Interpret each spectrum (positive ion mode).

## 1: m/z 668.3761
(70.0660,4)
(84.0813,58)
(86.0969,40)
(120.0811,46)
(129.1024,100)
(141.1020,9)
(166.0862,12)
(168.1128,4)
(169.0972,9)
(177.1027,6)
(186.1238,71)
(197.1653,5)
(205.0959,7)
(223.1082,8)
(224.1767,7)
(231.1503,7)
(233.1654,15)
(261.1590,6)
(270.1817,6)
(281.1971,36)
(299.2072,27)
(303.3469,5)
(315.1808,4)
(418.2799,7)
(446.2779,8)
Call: Likely formula C34H49N7O7 ([M+H]+, ion C34H50N7O7+). (p = 1.00). RT 3.3 min.
Assigned peaks: 446.2779 C23H36N5O4+; 315.1808 C16H27O6+; 299.2072 C12H25N7O2+•; 270.1817 C13H24N3O3+; 233.1654 C14H21N2O+; 231.1503 C14H19N2O+; 224.1767 C12H22N3O+; 223.1082 C11H15N2O3+; 197.1653 C11H21N2O+; 186.1238 C8H16N3O2+; 177.1027 C10H13N2O+; 169.0972 C8H13N2O2+; 168.1128 C8H14N3O+; 166.0862 C9H12NO2+; 141.1020 C7H13N2O+; 129.1024 C6H13N2O+; 120.0811 C8H10N+; 86.0969 C5H12N+; 84.0813 C5H10N+; 70.0660 C4H8N+

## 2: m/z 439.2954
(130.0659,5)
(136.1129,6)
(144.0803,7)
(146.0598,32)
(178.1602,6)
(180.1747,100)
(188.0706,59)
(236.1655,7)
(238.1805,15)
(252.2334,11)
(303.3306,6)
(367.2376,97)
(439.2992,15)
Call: Ion formula C27H39N2O3+; adduct and structure open. (p = 0.97). RT 3.7 min.
Assigned peaks: 439.2992 C27H39N2O3+ precursor; 252.2334 C16H30NO+; 238.1805 C14H24NO2+; 236.1655 C14H22NO2+; 188.0706 C11H10NO2+; 180.1747 C12H22N+; 178.1602 C12H20N+; 146.0598 C9H8NO+; 144.0803 C10H10N+; 136.1129 C9H14N+; 130.0659 C9H8N+

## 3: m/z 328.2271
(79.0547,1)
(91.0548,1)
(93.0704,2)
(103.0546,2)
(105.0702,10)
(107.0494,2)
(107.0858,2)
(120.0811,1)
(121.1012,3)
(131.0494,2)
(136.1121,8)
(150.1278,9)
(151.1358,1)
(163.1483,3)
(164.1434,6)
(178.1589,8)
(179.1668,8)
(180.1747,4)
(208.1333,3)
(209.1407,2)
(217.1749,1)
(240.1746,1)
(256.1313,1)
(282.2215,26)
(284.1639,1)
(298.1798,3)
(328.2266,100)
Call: Likely formula C21H29NO2 ([M+H]+, ion C21H30NO2+). Likely class: Carboxylic acids and derivatives. (p = 0.93). RT 3.6 min.
Assigned peaks: 328.2266 C21H30NO2+ precursor; 282.2215 C20H28N+ loss of CH2O2; 240.1746 C17H22N+ loss of C4H8O2; 208.1333 C12H18NO2+; 180.1747 C12H22N+; 178.1589 C12H20N+; 164.1434 C11H18N+; 163.1483 C12H19+; 150.1278 C10H16N+; 136.1121 C9H14N+; 131.0494 C9H7O+; 121.1012 C9H13+; 120.0811 C8H10N+; 107.0858 C8H11+; 107.0494 C7H7O+; 105.0702 C8H9+; 103.0546 C8H7+; 93.0704 C7H9+; 91.0548 C7H7+; 79.0547 C6H7+

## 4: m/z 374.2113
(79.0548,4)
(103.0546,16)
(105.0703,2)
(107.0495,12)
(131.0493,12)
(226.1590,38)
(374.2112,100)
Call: Ion formula C25H28NO2+; adduct and structure open. (p = 0.99). RT 3.6 min.
Assigned peaks: 374.2112 C25H28NO2+ precursor; 226.1590 C16H20N+; 131.0493 C9H7O+; 107.0495 C7H7O+; 105.0703 C8H9+; 103.0546 C8H7+; 79.0548 C6H7+

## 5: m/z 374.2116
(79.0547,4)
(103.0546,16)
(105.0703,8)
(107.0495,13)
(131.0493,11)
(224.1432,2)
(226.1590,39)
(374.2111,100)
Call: Ion formula C25H28NO2+; adduct and structure open. (p = 0.99). RT 3.5 min.
Assigned peaks: 374.2111 C25H28NO2+ precursor; 226.1590 C16H20N+; 224.1432 C16H18N+; 131.0493 C9H7O+; 107.0495 C7H7O+; 105.0703 C8H9+; 103.0546 C8H7+; 79.0547 C6H7+

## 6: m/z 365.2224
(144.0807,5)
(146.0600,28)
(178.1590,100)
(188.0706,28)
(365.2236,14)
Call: Ion formula C23H29N2O2+; adduct and structure open. (p = 0.97). RT 3.2 min.
Assigned peaks: 365.2236 C23H29N2O2+ precursor; 188.0706 C11H10NO2+; 178.1590 C12H20N+; 146.0600 C9H8NO+; 144.0807 C10H10N+

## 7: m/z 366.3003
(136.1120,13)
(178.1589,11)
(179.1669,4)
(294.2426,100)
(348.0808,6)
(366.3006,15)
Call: Ion formula C22H40NO3+; adduct and structure open. (p = 0.99). RT 3.7 min.
Assigned peaks: 366.3006 C22H40NO3+ precursor; 294.2426 C18H32NO2+ loss of C4H8O; 178.1589 C12H20N+; 136.1120 C9H14N+

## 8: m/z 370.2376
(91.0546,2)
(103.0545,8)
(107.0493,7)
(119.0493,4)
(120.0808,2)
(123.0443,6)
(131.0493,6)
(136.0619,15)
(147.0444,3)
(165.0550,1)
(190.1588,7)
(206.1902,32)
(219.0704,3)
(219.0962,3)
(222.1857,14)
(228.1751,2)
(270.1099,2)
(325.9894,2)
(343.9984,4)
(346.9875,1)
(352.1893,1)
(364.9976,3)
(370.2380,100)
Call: Ion formula C23H32NO3+; adduct and structure open. (p = 0.99). RT 3.3 min.
Assigned peaks: 370.2380 C23H32NO3+ precursor; 228.1751 C16H22N+; 222.1857 C14H24NO+; 206.1902 C14H24N+; 190.1588 C13H20N+; 165.0550 C9H9O3+; 147.0444 C9H7O2+; 131.0493 C9H7O+; 123.0443 C7H7O2+; 120.0808 C8H10N+; 119.0493 C8H7O+; 107.0493 C7H7O+; 103.0545 C8H7+; 91.0546 C7H7+

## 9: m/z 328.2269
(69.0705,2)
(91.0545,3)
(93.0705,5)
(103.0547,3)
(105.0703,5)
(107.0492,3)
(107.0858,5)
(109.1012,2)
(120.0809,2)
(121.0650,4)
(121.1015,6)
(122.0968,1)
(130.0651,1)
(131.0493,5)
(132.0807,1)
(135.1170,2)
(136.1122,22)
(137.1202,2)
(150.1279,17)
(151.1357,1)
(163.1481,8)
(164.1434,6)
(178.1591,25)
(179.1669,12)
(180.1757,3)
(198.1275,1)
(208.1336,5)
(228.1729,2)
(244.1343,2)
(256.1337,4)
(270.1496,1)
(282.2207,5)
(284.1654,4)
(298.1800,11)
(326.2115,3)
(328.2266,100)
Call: Likely formula C21H29NO2 ([M+H]+, ion C21H30NO2+). (p = 0.85). RT 3.6 min.
Assigned peaks: 328.2266 C21H30NO2+ precursor; 298.1800 C19H24NO2+ loss of C2H6; 284.1654 C18H22NO2+ loss of C3H8; 270.1496 C17H20NO2+ loss of C4H10; 256.1337 C16H18NO2+ loss of C5H12; 244.1343 C15H18NO2+ loss of C6H12; 208.1336 C12H18NO2+; 198.1275 C14H16N+; 180.1757 C12H22N+; 178.1591 C12H20N+; 164.1434 C11H18N+; 163.1481 C12H19+; 150.1279 C10H16N+; 136.1122 C9H14N+; 135.1170 C10H15+; 132.0807 C9H10N+; 131.0493 C9H7O+; 130.0651 C9H8N+; 122.0968 C8H12N+; 121.1015 C9H13+; 121.0650 C8H9O+; 120.0809 C8H10N+; 109.1012 C8H13+; 107.0858 C8H11+; 107.0492 C7H7O+; 105.0703 C8H9+; 103.0547 C8H7+; 93.0705 C7H9+; 91.0545 C7H7+; 69.0705 C5H9+

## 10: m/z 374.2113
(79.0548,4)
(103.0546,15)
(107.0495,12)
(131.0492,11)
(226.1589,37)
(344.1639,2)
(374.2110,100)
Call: Ion formula C25H28NO2+; adduct and structure open. (p = 0.99). RT 3.7 min.
Assigned peaks: 374.2110 C25H28NO2+ precursor; 226.1589 C16H20N+; 131.0492 C9H7O+; 107.0495 C7H7O+; 103.0546 C8H7+; 79.0548 C6H7+

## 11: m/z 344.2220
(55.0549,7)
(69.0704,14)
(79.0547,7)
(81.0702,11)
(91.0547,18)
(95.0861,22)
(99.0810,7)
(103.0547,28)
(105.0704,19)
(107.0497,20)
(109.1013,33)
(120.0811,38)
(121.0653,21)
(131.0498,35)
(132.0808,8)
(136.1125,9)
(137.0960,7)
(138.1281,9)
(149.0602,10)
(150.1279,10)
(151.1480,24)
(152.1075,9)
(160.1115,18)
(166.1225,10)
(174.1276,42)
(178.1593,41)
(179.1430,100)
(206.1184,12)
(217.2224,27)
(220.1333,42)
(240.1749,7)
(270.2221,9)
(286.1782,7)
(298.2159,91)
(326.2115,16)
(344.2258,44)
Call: Ion formula C21H30NO3+; adduct and structure open. (p = 1.00). RT 3.5 min.
Assigned peaks: 344.2258 C21H30NO3+ precursor; 326.2115 C21H28NO2+ loss of H2O; 270.2221 C19H28N+ loss of C2H2O3; 240.1749 C17H22N+; 220.1333 C13H18NO2+; 206.1184 C12H16NO2+; 179.1430 C12H19O+; 178.1593 C12H20N+; 174.1276 C12H16N+; 166.1225 C10H16NO+; 160.1115 C11H14N+; 152.1075 C9H14NO+; 151.1480 C11H19+; 150.1279 C10H16N+; 149.0602 C9H9O2+; 138.1281 C9H16N+; 137.0960 C9H13O+; 136.1125 C9H14N+; 132.0808 C9H10N+; 131.0498 C9H7O+; 121.0653 C8H9O+; 120.0811 C8H10N+; 109.1013 C8H13+; 107.0497 C7H7O+; 105.0704 C8H9+; 103.0547 C8H7+; 99.0810 C6H11O+; 95.0861 C7H11+; 91.0547 C7H7+; 81.0702 C6H9+; 79.0547 C6H7+; 69.0704 C5H9+; 55.0549 C4H7+

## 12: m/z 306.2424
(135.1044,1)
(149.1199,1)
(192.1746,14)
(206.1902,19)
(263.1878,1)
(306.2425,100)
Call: Ion formula C19H32NO2+; adduct and structure open. (p = 1.00). RT 3.4 min.
Assigned peaks: 306.2425 C19H32NO2+ precursor; 206.1902 C14H24N+; 192.1746 C13H22N+

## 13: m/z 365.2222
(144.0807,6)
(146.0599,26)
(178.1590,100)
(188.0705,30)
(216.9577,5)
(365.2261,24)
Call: Ion formula C23H29N2O2+; adduct and structure open. (p = 0.97). RT 3.4 min.
Assigned peaks: 365.2261 C23H29N2O2+ precursor; 188.0705 C11H10NO2+; 178.1590 C12H20N+; 146.0599 C9H8NO+; 144.0807 C10H10N+

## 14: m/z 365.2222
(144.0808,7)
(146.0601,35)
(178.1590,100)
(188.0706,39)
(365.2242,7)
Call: Ion formula C23H29N2O2+; adduct and structure open. (p = 0.97). RT 3.1 min.
Assigned peaks: 365.2242 C23H29N2O2+ precursor; 188.0706 C11H10NO2+; 178.1590 C12H20N+; 146.0601 C9H8NO+; 144.0808 C10H10N+

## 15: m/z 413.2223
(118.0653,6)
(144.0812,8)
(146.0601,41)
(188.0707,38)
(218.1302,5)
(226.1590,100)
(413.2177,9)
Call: Likely formula C27H28N2O2 ([M+H]+, ion C27H29N2O2+). (p = 0.71). RT 3.6 min.
Ranked candidates for C27H28N2O2 [M+H]+: O=C(O)C(Cc1c[nH]c2ccccc12)NCCCC(c1ccccc1)c1ccccc1 (in silico) 16%; not listed 84%
Assigned peaks: 226.1590 C16H20N+; 188.0707 C11H10NO2+; 146.0601 C9H8NO+; 144.0812 C10H10N+; 118.0653 C8H8N+

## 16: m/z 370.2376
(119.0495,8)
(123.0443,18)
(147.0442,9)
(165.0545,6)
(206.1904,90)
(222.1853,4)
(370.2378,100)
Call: Ion formula C23H32NO3+; adduct and structure open. (p = 0.99). RT 3.2 min.
Assigned peaks: 370.2378 C23H32NO3+ precursor; 222.1853 C14H24NO+; 206.1904 C14H24N+; 165.0545 C9H9O3+; 147.0442 C9H7O2+; 123.0443 C7H7O2+; 119.0495 C8H7O+

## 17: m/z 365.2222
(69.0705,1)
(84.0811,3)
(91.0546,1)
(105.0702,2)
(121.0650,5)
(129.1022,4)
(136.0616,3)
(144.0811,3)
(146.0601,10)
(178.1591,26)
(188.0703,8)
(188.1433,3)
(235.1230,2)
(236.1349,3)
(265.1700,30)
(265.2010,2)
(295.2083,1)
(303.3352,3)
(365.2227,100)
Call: Tentative composition C23H29N2O2+. (p = 0.68). RT 3.5 min.
Assigned peaks: 365.2227 C23H29N2O2+ precursor; 265.1700 C18H21N2+; 235.1230 C16H15N2+; 188.1433 C13H18N+; 188.0703 C11H10NO2+; 178.1591 C12H20N+; 146.0601 C9H8NO+; 144.0811 C10H10N+; 129.1022 C6H13N2O+; 121.0650 C8H9O+; 105.0702 C8H9+; 91.0546 C7H7+; 84.0811 C5H10N+; 69.0705 C5H9+

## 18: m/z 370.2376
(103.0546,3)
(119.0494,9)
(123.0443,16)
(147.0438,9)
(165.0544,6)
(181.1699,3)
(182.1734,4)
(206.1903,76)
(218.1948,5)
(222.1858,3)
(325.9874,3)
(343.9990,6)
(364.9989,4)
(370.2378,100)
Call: Ion formula C23H32NO3+; adduct and structure open. (p = 0.99). RT 3.1 min.
Assigned peaks: 370.2378 C23H32NO3+ precursor; 222.1858 C14H24NO+; 206.1903 C14H24N+; 165.0544 C9H9O3+; 147.0438 C9H7O2+; 123.0443 C7H7O2+; 119.0494 C8H7O+; 103.0546 C8H7+

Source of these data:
Organism or sample type: Staphylococcus
Instrument: Q Exactive HF
Preparation in this study: Butanol extraction of culture supernatant; LC-MS/MS on Q Exactive HF.
Study design: Butanol-extracted peptides from bacterial culture supernatants of Staphylococcus were analysed by non-targeted LC-MS/MS. The design includes heterologous expression of an antimicrobial peptide gene cluster and knockouts of individual cluster genes, plus cultures in different media.
This injection: medium: BM
Study: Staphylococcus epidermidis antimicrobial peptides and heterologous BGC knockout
